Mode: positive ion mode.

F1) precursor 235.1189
- 70.066|10.2 "C4H8N+"
- 81.045|0.9 "C4H5N2+"
- 82.053|5.1
- 83.061|2.1 "C4H7N2+"
- 93.045|1.1 "C5H5N2+"
- 110.072|31.0 "C5H8N3+"
- 121.040|0.8 "C6H5N2O+"
- 132.959|0.7
- 138.067|1.1 "C6H8N3O+ loss of C5H7NO"
- 149.071|0.7 "C8H9N2O+ loss of C3H6N2O"
- 162.103|3.9 "C9H12N3+ loss of C2H3NO2"
- 166.061|2.7 "C7H8N3O2+ loss of C4H7N"
- 167.055|1.0
- 172.087|1.1
- 174.969|1.3
- 200.082|2.7
- 207.124|2.2 "C10H15N4O+ loss of CO"
- 217.108|1.6 "C11H13N4O+ loss of H2O"
- 218.092|2.7
- 235.119|100.0 "C11H15N4O2+ precursor"
Call: C11H14N4O2, seen as [M+H]+. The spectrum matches Cyclo(his-pro), O=C1NC(Cc2cnc[nH]2)C(=O)N2CCCC12 (MSI level 2). Compound class: Organic acids and derivatives / Carboxylic acids and derivatives. It comes off at 15 s.

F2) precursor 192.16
- 55.935|2.9
- 56.050|2.6
- 58.066|2.2
- 59.050|9.6 "C3H7O+"
- 70.066|2.8
- 81.070|3.1 "C6H9+"
- 90.948|3.1
- 96.081|1.3 "C6H10N+ loss of C3H12O3"
- 98.097|24.6 "C6H12N+ loss of C3H10O3"
- 105.070|2.8
- 114.092|1.1 "C6H12NO+ loss of C3H10O2"
- 116.107|7.5 "C6H14NO+ loss of C3H8O2"
- 133.065|4.4
- 141.014|4.6
- 156.138|11.0 "C9H18NO+ loss of 2 H2O"
- 164.070|1.1
- 174.149|52.1 "C9H20NO2+ loss of H2O"
- 192.159|100.0 "C9H22NO3+ precursor"
Call: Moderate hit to Triisopropanolamine, CC(O)CN(CC(C)O)CC(C)O; C9H21NO3 as [M+H]+. The formula is firmer than the structure. It comes off at 16 s.

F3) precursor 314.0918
- 97.029|47.4 "C5H5O2+"
- 136.062|100.0 "C5H6N5+ protonated adenine"
- 143.016|3.5 "C6H7O2S+"
- 161.027|2.1
- 164.057|5.4 "C6H6N5O+"
- 178.073|2.6 "C7H8N5O+"
- 179.037|2.6
- 296.081|6.8
- 314.092|37.3 "C11H16N5O4S+ precursor"
Call: C11H15N5O4S, seen as [M+H]+. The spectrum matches 5'-Deoxy-5'-(methylsulfinyl)adenosine, CS(=O)CC1OC(n2cnc3c(N)ncnc32)C(O)C1O (MSI level 2). It comes off at 22 s.

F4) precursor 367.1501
- 118.066|18.3 "C8H8N+"
- 129.070|4.1 "C10H9+"
- 130.065|22.1 "C9H8N+"
- 132.081|11.3 "C9H10N+"
- 144.081|23.7 "C10H10N+"
- 146.060|41.3 "C9H8NO+"
- 156.081|24.9 "C11H10N+"
- 168.081|10.4 "C12H10N+"
- 170.061|6.0 "C11H8NO+"
- 183.091|8.4 "C12H11N2+"
- 188.071|36.1 "C11H10NO2+"
- 202.087|6.0 "C12H12NO2+"
- 218.066|8.6 "C8H12NO6+"
- 229.097|68.5 "C13H13N2O2+"
- 258.113|13.1 "C15H16NO3+"
- 271.109|6.6 "C15H15N2O3+ loss of C2H8O4"
- 276.123|14.2 "C15H18NO4+ loss of C2H5NO3"
- 303.136|4.2
- 331.129|16.3 "C17H19N2O5+ loss of 2 H2O"
- 332.113|24.5 "C17H18NO6+ loss of H2O + NH3"
- 349.140|100.0 "C17H21N2O6+ loss of H2O"
- 367.150|38.8 "C17H23N2O7+ precursor"
Call: Level 4: C17H22N2O7 | [M+H]+. It comes off at 66 s.

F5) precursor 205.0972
- 97.008|6.3
- 106.992|2.5
- 118.065|25.1 "C8H8N+ loss of C3H5NO2"
- 121.008|2.3
- 125.003|6.5
- 130.065|2.3 "C9H8N+ loss of C2H5NO2"
- 132.081|5.5 "C9H10N+ loss of C2H3NO2"
- 139.018|5.1
- 142.065|2.7 "C10H8N+ loss of CH5NO2"
- 143.073|3.8
- 144.081|10.4 "C10H10N+ loss of CH3NO2"
- 146.060|51.9 "C9H8NO+ loss of C2H5NO"
- 152.998|3.2
- 159.092|6.9 "C10H11N2+ loss of CH2O2"
- 163.018|6.1
- 170.060|4.0 "C11H8NO+ loss of H2O + NH3"
- 181.029|6.2
- 188.071|100.0 "C11H10NO2+ loss of NH3"
- 205.098|2.4 "C11H13N2O2+ precursor"
Call: Neutral formula C11H12N2O2 ([M+H]+); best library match Tryptophan, SMILES NC(Cc1c[nH]c2ccccc12)C(=O)O. Ambiguous: O=C(O)CNCc1c[nH]c2ccccc12 fits too. Belongs to Organoheterocyclic compounds > Indoles and derivatives. It comes off at 70 s.

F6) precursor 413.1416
- 70.066|4.2
- 120.066|10.6 "C4H10NO3+"
- 136.062|100.0 "C5H6N5+"
- 137.046|2.8
- 162.041|61.0
- 281.099|98.2
- 413.144|9.6 "C15H21N6O8+ precursor"
Call: Level 3: C15H20N6O8 | [M+H]+ | N6-Threonylcarbamoyladenosine or isomer | CC(O)C(NC(=O)Nc1ncnc2c1ncn2C1OC(CO)C(O)C1O)C(=O)O. It comes off at 103 s.

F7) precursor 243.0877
- 103.055|0.7 "C8H7+"
- 118.065|0.6 "C8H8N+"
- 130.065|0.8 "C9H8N+"
- 145.076|3.1 "C9H9N2+ loss of C3H2N2O2"
- 157.063|0.7
- 170.071|3.3 "C10H8N3+ loss of C2H3NO2"
- 172.087|21.0 "C10H10N3+ loss of C2HNO2"
- 190.097|0.8
- 198.066|9.9 "C11H8N3O+ loss of CH3NO"
- 200.082|2.3 "C11H10N3O+ loss of HNCO"
- 216.077|12.2 "C11H10N3O2+ loss of HCN"
- 243.088|100.0 "C12H11N4O2+ precursor"
Call: [M+H]+ of lumichrome (C12H10N4O2); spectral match. Cc1cc2nc3nc(O)nc(O)c3nc2cc1C. (Pteridines and derivatives). It comes off at 144 s.

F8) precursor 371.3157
- 55.055|19.9 "C4H7+"
- 57.071|17.0 "C4H9+ from *CCCC"
- 59.050|5.0 "C3H7O+"
- 61.023|2.8
- 71.086|22.9 "C5H11+"
- 83.050|15.9 "C5H7O+"
- 91.058|3.9
- 101.060|49.7 "C5H9O2+"
- 111.044|34.0 "C6H7O2+"
- 129.055|81.2 "C6H9O3+"
- 147.065|100.0 "C6H11O4+"
- 259.190|15.1 "C14H27O4+ from *OC(=O)CCCCC(=O)OCC(CC)CCCC"
- 279.871|3.5
- 305.781|3.0
- 312.048|3.3
- 355.069|4.6
Call: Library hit: Di(2-ethylhexyl) adipate; C22H42O4; [M+H]+; C(CCC(=O)OCC(CC)CCCC)CC(=O)OCC(CC)CCCC. Belongs to Lipids and lipid-like molecules / Fatty Acyls. It comes off at 157 s.

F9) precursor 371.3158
- 52.958|2.5
- 55.055|16.0 "C4H7+"
- 57.071|15.8 "C4H9+ from *CCCC"
- 59.050|4.1 "C3H7O+"
- 62.958|2.7
- 71.087|23.6 "C5H11+"
- 83.050|17.2 "C5H7O+"
- 91.058|2.7
- 101.060|50.0 "C5H9O2+"
- 111.045|36.8 "C6H7O2+"
- 129.055|74.4 "C6H9O3+"
- 147.065|100.0 "C6H11O4+"
- 186.045|2.4
- 241.181|9.7
- 259.191|9.6 "C14H27O4+ from *OC(=O)CCCCC(=O)OCC(CC)CCCC"
- 264.733|2.5
- 269.859|2.5
- 309.139|2.6
- 339.015|2.3
- 371.313|2.7 "C22H43O4+ precursor"
Call: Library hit: Di(2-ethylhexyl) adipate; C22H42O4; [M+H]+; CCCCC(CC)COC(=O)CCCCC(=O)OCC(CC)CCCC. Compound class: Lipids and lipid-like molecules > Fatty Acyls. It comes off at 239 s.

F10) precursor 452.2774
- 55.055|9.3 "C4H7+"
- 57.034|4.6 "C3H5O+"
- 57.071|2.4
- 67.055|5.0 "C5H7+"
- 69.071|10.4 "C5H9+"
- 79.055|3.4
- 81.071|7.2 "C6H9+"
- 83.086|8.0 "C6H11+"
- 93.070|4.2 "C7H9+"
- 95.086|6.0 "C7H11+"
- 97.102|4.9 "C7H13+"
- 107.087|2.0
- 109.102|2.5
- 111.117|2.3
- 121.101|3.7
- 135.117|3.2
- 311.258|100.0 "C19H35O3+"
- 452.278|17.5 "C21H43NO7P+ precursor"
Call: LPE 16:1, C21H42NO7P, [M+H]+; lysophosphatidylethanolamine by its class-specific fragments. It comes off at 260 s.

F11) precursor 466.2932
- 55.055|7.5 "C4H7+"
- 57.034|3.7
- 57.071|4.2 "C4H9+"
- 65.890|4.8
- 67.055|6.6 "C5H7+"
- 69.071|12.7 "C5H9+"
- 79.055|3.9
- 81.071|5.9 "C6H9+"
- 83.086|6.3 "C6H11+"
- 93.070|4.3 "C7H9+"
- 95.086|6.5 "C7H11+"
- 97.102|2.9
- 107.086|2.1
- 109.102|2.6
- 121.101|2.9
- 135.117|2.5
- 149.133|2.2
- 325.274|100.0 "C20H37O3+"
- 448.280|2.3
- 466.294|13.5 "C22H45NO7P+ precursor"
Call: Level 3: LPE 17:1 | C22H44NO7P | [M+H]+. It comes off at 276 s.

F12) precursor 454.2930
- 54.035|2.3
- 55.079|2.4
- 57.071|5.1 "C4H9+"
- 62.061|21.7 "C2H8NO+"
- 67.055|2.2
- 71.086|5.0 "C5H11+"
- 95.086|2.9
- 193.921|2.5
- 282.279|5.1 "C18H36NO+"
- 311.234|2.3
- 313.274|98.3 "C19H37O3+"
- 368.042|2.3
- 413.272|8.7
- 436.283|39.2 "C21H43NO6P+ loss of H2O"
- 454.293|100.0 "C21H45NO7P+ precursor"
Call: Fragments are those of a lysophosphatidylethanolamine. Mass fits LPE 16:0, C21H44NO7P, as [M+H]+. It comes off at 285 s.

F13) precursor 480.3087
- 55.055|7.8 "C4H7+"
- 57.071|1.6
- 62.061|21.7 "C2H8NO+"
- 67.055|7.3 "C5H7+"
- 69.071|10.0 "C5H9+"
- 79.055|1.9
- 81.071|5.7 "C6H9+"
- 83.086|6.4 "C6H11+"
- 93.070|2.6
- 95.086|5.3 "C7H11+"
- 97.102|4.8 "C7H13+"
- 98.985|6.6 "H4O4P+"
- 121.102|1.6
- 135.117|1.6
- 155.011|4.4 "C3H8O5P+"
- 216.063|1.8
- 308.295|6.0 "C20H38NO+"
- 339.290|78.7 "C21H39O3+"
- 419.257|1.7
- 462.299|28.7 "C23H45NO6P+ loss of H2O"
- 480.309|100.0 "C23H47NO7P+ precursor"
Call: lysophosphatidylethanolamine; LPE 18:1; C23H46NO7P; [M+H]+. It comes off at 292 s.

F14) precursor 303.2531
- 55.055|5.0 "C4H7+"
- 57.034|5.6 "C3H5O+"
- 57.071|69.5 "C4H9+"
- 67.055|16.7 "C5H7+"
- 69.071|13.6 "C5H9+"
- 71.086|52.3 "C5H11+"
- 81.071|22.5 "C6H9+"
- 83.086|11.8 "C6H11+"
- 85.102|29.7 "C6H13+"
- 89.060|4.2
- 95.086|43.6 "C7H11+"
- 97.102|10.6 "C7H13+"
- 109.102|20.9 "C8H13+"
- 111.117|8.6 "C8H15+"
- 123.117|10.1 "C9H15+"
- 137.132|6.9 "C10H17+"
- 193.195|2.1 "C14H25+"
- 211.206|51.3 "C14H27O+ loss of C3H8O3"
- 229.216|9.5 "C14H29O2+ loss of C3H6O2"
- 285.243|100.0 "C17H33O3+ loss of H2O"
Call: [M+H]+ of MG 14:0, C17H34O4; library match, given at the level the spectrum supports. Class: monoacylglycerol. It comes off at 305 s.

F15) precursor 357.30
- 55.055|25.5 "C4H7+"
- 57.071|17.1 "C4H9+"
- 67.055|41.7 "C5H7+"
- 69.071|41.8 "C5H9+"
- 71.086|11.0 "C5H11+"
- 79.055|21.8 "C6H7+"
- 81.071|40.2 "C6H9+"
- 83.086|31.2 "C6H11+"
- 93.070|30.1 "C7H9+"
- 95.086|44.6 "C7H11+"
- 97.065|11.1 "C6H9O+"
- 97.102|21.0 "C7H13+"
- 107.086|21.1 "C8H11+"
- 109.102|22.2 "C8H13+"
- 121.101|42.8 "C9H13+"
- 135.117|33.2 "C10H15+"
- 149.133|16.6 "C11H17+"
- 247.242|56.5 "C18H31+"
- 265.253|100.0 "C18H33O+ loss of C3H8O3"
- 283.263|18.4 "C18H35O2+ loss of C3H6O2"
- 339.290|73.4 "C21H39O3+ loss of H2O"
- 357.300|30.1 "C21H41O4+ precursor"
Call: C21H40O4, seen as [M+H]+: MG 18:1. It comes off at 344 s.

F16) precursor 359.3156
- 55.055|6.9 "C4H7+"
- 57.034|2.5 "C3H5O+"
- 57.071|48.0 "C4H9+"
- 65.893|9.5
- 67.055|17.1 "C5H7+"
- 69.071|9.0 "C5H9+"
- 71.086|42.6 "C5H11+"
- 81.071|23.8 "C6H9+"
- 83.086|16.2 "C6H11+"
- 85.102|23.9 "C6H13+"
- 95.086|36.2 "C7H11+"
- 97.102|16.9 "C7H13+"
- 99.117|2.1 "C7H15+"
- 109.102|16.1 "C8H13+"
- 111.117|8.5 "C8H15+"
- 123.117|9.0 "C9H15+"
- 137.133|5.5 "C10H17+"
- 249.258|6.0 "C18H33+"
- 267.268|32.1 "C18H35O+ loss of C3H8O3"
- 285.277|7.8
- 341.305|100.0 "C21H41O3+ loss of H2O"
Call: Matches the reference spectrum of MG 18:0: C21H42O4, ion [M+H]+. The spectrum gives chain length, not branching or attachment site. It comes off at 375 s.

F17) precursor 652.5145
- 58.066|18.0 "C3H8N+"
- 59.074|3.2
- 60.082|2.6
- 67.055|3.3 "C5H7+"
- 70.066|15.6 "C4H8N+"
- 115.087|16.2
- 144.101|7.7 "C7H14NO2+"
- 236.150|31.2 "C10H22NO5+"
- 426.322|20.6 "C24H44NO5+"
- 444.332|45.2 "C24H46NO6+"
- 607.083|2.3
- 652.507|100.0
Call: DGTS or DGTA betaine lipid; DGTS 28:2; C38H69NO7; [M+H]+. It comes off at 388 s.

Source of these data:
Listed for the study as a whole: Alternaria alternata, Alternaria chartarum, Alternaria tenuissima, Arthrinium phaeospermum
Acquired on: Q Exactive Plus
Preparation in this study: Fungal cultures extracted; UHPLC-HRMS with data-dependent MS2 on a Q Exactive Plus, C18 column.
Method: UHPLC-HRMS ddMS2 C18 Q Exactive Plus
Title: environmental fungi dataset 01
MassIVE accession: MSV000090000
